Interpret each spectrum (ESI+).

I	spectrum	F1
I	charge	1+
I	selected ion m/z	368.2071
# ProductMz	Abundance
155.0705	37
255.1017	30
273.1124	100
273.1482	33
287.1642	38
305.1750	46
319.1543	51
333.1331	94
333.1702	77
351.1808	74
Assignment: C19H30NO6+; most likely C19H26O6 as [M+NH4]+. No structure assigned. It comes off at 460 s.

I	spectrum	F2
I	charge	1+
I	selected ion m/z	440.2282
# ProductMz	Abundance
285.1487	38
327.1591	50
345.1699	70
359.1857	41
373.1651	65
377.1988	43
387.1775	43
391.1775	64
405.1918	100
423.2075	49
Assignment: Composition C22H34NO8+; not identified further. It comes off at 461 s.

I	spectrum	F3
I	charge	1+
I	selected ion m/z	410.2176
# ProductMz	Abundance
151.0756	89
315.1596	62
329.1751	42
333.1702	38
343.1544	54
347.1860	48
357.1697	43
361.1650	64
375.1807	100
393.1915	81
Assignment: C21H32NO7+; most likely C21H28O7 as [M+NH4]+. No structure assigned. It comes off at 460 s.

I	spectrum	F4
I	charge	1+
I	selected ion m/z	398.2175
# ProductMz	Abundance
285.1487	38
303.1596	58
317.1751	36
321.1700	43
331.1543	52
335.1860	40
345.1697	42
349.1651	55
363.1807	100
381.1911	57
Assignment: C20H32NO7+; most likely C20H28O7 as [M+NH4]+. No structure assigned. It comes off at 460 s.

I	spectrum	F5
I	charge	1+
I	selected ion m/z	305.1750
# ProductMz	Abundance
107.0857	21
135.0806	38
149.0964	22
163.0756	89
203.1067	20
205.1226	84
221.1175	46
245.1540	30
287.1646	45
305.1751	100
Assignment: Composition C18H25O4+; not identified further. It comes off at 460 s.

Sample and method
Source given for the study: Ocean Environmental Samples
Instrument: Q Exactive
Study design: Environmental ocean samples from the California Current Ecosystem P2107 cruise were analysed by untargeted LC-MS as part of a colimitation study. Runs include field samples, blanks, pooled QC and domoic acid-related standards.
Run details: method: Q Exactive
Project: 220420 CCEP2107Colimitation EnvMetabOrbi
